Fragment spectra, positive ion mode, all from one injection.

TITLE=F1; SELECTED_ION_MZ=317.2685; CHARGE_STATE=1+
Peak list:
81.071 | 39 C6H9+
83.087 | 59 C6H11+
95.087 | 50 C7H11+
97.103 | 71 C7H13+
109.102 | 40 C8H13+
111.118 | 58 C8H15+
123.118 | 36 C9H15+
125.134 | 26 C9H17+
133.103 | 17 C10H13+
135.117 | 25 C10H15+
137.096 | 28 C9H13O+
137.131 | 23 C10H17+
139.116 | 16
141.094 | 17
141.129 | 39 C9H17O+
147.117 | 28 C11H15+
151.112 | 36 C10H15O+
155.107 | 29 C9H15O2+
155.143 | 42 C10H19O+
161.135 | 30
163.151 | 19
165.127 | 16 C11H17O+
175.147 | 22
179.143 | 31
181.160 | 14
193.159 | 21
207.179 | 19
235.243 | 24 C17H31+
245.227 | 100 C18H29+
253.254 | 37 C17H33O+
263.239 | 72 C18H31O+
264.241 | 25
281.248 | 86 C18H33O2+
282.249 | 22
299.258 | 80 C18H35O3+
300.259 | 13
The ion is C18H37O4+. Class: Fatty Acyls. Estimated probability 1.00. RT = 358 s

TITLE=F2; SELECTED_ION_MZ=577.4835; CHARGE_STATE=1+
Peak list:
95.087 | 10 C7H11+
125.097 | 18 C8H13O+
137.133 | 5 C10H17+
139.111 | 12 C9H15O+
171.100 | 7 C9H15O3+
173.118 | 11 C9H17O3+
203.126 | 14 C10H19O4+
263.236 | 9 C18H31O+
265.218 | 7 C17H29O2+
279.238 | 16
281.244 | 6
321.286 | 7
391.357 | 22 C26H47O2+
392.361 | 10
401.328 | 6 C23H45O5+
405.369 | 19 C27H49O2+
419.356 | 6 C27H47O3+
435.350 | 13 C27H47O4+
443.389 | 8 C30H51O2+
445.361 | 6
477.382 | 9
523.452 | 10 C36H59O2+
525.467 | 6
541.460 | 38 C36H61O3+
542.465 | 23
543.477 | 11
544.471 | 6
557.454 | 8
558.478 | 6
559.472 | 100 C36H63O4+
560.475 | 43
561.489 | 51
562.493 | 13
574.505 | 6
575.466 | 14
577.481 | 38 C36H65O5+ (precursor)
Best ion formula, uncertain: C36H65O5+. Estimated probability 0.80. RT = 364 s

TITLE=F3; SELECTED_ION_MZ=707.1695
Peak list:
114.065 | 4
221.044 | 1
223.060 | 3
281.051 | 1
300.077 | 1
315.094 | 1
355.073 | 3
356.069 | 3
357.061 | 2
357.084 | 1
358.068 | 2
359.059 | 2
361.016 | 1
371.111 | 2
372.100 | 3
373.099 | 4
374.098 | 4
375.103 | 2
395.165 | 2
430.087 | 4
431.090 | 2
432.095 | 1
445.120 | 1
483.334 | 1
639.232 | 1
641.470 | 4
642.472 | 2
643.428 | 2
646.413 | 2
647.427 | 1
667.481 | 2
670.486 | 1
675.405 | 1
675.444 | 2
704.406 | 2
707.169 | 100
Unknown. RT = 365 s

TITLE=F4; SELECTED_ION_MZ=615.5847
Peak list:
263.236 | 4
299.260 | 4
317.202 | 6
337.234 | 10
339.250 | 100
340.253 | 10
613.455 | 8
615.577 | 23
No annotation. RT = 372 s

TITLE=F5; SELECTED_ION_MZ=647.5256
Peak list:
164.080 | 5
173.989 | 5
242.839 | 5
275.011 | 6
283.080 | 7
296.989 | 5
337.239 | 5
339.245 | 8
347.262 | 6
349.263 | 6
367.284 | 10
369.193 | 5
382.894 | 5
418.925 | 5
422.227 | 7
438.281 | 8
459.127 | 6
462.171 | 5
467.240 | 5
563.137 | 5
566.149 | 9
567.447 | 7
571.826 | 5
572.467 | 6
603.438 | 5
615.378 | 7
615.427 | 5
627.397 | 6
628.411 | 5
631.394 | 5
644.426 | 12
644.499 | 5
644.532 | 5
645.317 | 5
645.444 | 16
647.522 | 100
Not annotated. RT = 377 s

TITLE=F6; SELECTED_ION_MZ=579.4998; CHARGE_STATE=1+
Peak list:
141.127 | 7 C9H17O+
375.366 | 7 C26H47O+
497.472 | 5 C35H61O+
515.480 | 12 C35H63O2+
525.465 | 14 C36H61O2+
527.479 | 9
543.476 | 100 C36H63O3+
544.482 | 35
545.492 | 13
559.471 | 10
561.491 | 49 C36H65O4+
562.492 | 22
563.495 | 5
576.462 | 9
577.478 | 5
579.492 | 4 C36H67O5+ (precursor)
Best ion formula, uncertain: C36H67O5+. Estimated probability 0.85. RT = 378 s

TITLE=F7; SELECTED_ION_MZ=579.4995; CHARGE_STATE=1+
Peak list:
111.118 | 5 C8H15+
141.128 | 10 C9H17O+
151.148 | 5 C11H19+
277.212 | 5
293.245 | 6 C19H33O2+
307.258 | 4
373.380 | 4 C27H49+
375.362 | 6 C26H47O+
403.353 | 8 C27H47O2+
405.370 | 6 C27H49O2+
515.475 | 16
516.477 | 6
525.459 | 11
526.468 | 8
527.488 | 5
543.477 | 100 C36H63O3+
544.485 | 21
545.493 | 19
547.492 | 4
559.474 | 12
561.490 | 39 C36H65O4+
562.493 | 18
563.498 | 13
577.475 | 5
579.494 | 4 C36H67O5+ (precursor)
Best ion formula, uncertain: C36H67O5+. Estimated probability 0.79. RT = 380 s

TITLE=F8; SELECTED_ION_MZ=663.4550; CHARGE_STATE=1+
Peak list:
151.146 | 5
200.065 | 5
217.930 | 4
251.048 | 6
334.151 | 5
439.208 | 15 C26H32O4P+
440.212 | 6
461.184 | 7
489.357 | 4
494.248 | 4
495.264 | 56 C30H40O4P+
496.267 | 12
551.328 | 41 C34H48O4P+
552.329 | 21
553.345 | 6 C34H50O4P+
566.389 | 4
607.394 | 100 C38H56O4P+
608.333 | 5
608.406 | 22
609.393 | 5
609.430 | 5
622.450 | 6
622.487 | 5
623.317 | 4
623.469 | 9
624.464 | 21
625.422 | 8
625.481 | 26
626.435 | 5
626.487 | 15
627.493 | 4
628.492 | 9
629.478 | 5
661.447 | 9
661.536 | 10
663.454 | 86 C42H64O4P+ (precursor)
Likely formula C42H63O4P ([M+H]+, ion C42H64O4P+). Class: Organic phosphoric acids and derivatives. Estimated probability 0.92. RT = 380 s.
Ranked candidates for C42H63O4P [M+H]+: Tris(2,4-di-tert-butylphenyl)phosphate, CC(C)(C)c1ccc(OP(=O)(Oc2ccc(C(C)(C)C)cc2C(C)(C)C)Oc2ccc(C(C)(C)C)cc2C(C)(C)C)c(C(C)(C)C)c1 (0.23) | tris(2,5-ditert-butylphenyl) phosphate, CC(C)(C)c1ccc(C(C)(C)C)c(OP(=O)(Oc2cc(C(C)(C)C)ccc2C(C)(C)C)Oc2cc(C(C)(C)C)ccc2C(C)(C)C)c1 (0.04) | CC(C)(C)c1cc(OP(=O)(Oc2ccc(C(C)(C)C)cc2C(C)(C)C)Oc2ccc(C(C)(C)C)cc2C(C)(C)C)cc(C(C)(C)C)c1 (0.03) | none of these (0.70)

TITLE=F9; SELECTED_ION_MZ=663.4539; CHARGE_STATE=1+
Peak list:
80.948 | 3
101.071 | 4
136.065 | 3
155.922 | 3
156.994 | 4
327.079 | 13
328.083 | 4
383.138 | 13 C22H24O4P+
418.014 | 3
439.190 | 5
440.204 | 6
467.825 | 3
495.263 | 52 C30H40O4P+
495.383 | 3
496.269 | 20
551.240 | 3
551.328 | 52 C34H48O4P+
552.334 | 20
553.348 | 7
602.699 | 3
607.390 | 61 C38H56O4P+
608.395 | 19
609.396 | 4
609.486 | 3
623.461 | 4
624.462 | 14
625.324 | 3
625.411 | 11
625.480 | 18
626.467 | 5
627.423 | 5
627.473 | 4
661.419 | 7
661.466 | 8
661.558 | 3
663.454 | 100 C42H64O4P+ (precursor)
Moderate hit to Tris(2,4-di-tert-butylphenyl)phosphate, c1cc(C(C)(C)C)cc(C(C)(C)C)c1OP(=O)(Oc1ccc(C(C)(C)C)cc1C(C)(C)C)Oc1ccc(C(C)(C)C)cc1C(C)(C)C; C42H63O4P as [M+H]+. The formula is firmer than the structure. (Organic acids and derivatives > Organic phosphoric acids and derivatives). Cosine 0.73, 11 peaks. RT = 381 s

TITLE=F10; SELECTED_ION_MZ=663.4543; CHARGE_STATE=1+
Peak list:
149.091 | 3
165.984 | 3
175.130 | 3
250.885 | 3
267.131 | 3
327.082 | 4
343.158 | 3
343.220 | 3
344.222 | 6
439.201 | 16 C26H32O4P+
440.209 | 3
495.266 | 62 C30H40O4P+
496.265 | 10
497.276 | 3 C30H42O4P+
551.330 | 59 C34H48O4P+
552.336 | 28
553.330 | 6
597.452 | 4
607.236 | 3
607.393 | 64 C38H56O4P+
607.461 | 3
608.391 | 18
609.399 | 4
623.460 | 5
624.460 | 10
625.456 | 7
626.424 | 7
626.486 | 4
627.382 | 3
627.422 | 3
627.494 | 14
628.514 | 3
632.592 | 3
661.471 | 4
661.531 | 6
663.455 | 100 C42H64O4P+ (precursor)
Formula C42H63O4P, ion [M+H]+. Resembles Tris(2,4-di-tert-butylphenyl)phosphate (c1cc(C(C)(C)C)cc(C(C)(C)C)c1OP(=O)(Oc1ccc(C(C)(C)C)cc1C(C)(C)C)Oc1ccc(C(C)(C)C)cc1C(C)(C)C) but not peak for peak; possibly an isomer. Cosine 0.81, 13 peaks. RT = 382 s

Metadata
Sample origin: Homo sapiens
MS platform: maXis
Preparation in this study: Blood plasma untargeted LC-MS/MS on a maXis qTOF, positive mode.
Clinical group: after antibiotics
Treatment: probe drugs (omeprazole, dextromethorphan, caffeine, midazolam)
Method: LC-MS/MS positive mode maXis
Time: 360 min after dosing
Material: blood plasma
Title: INN - Drug Metabolism Blood
Keywords: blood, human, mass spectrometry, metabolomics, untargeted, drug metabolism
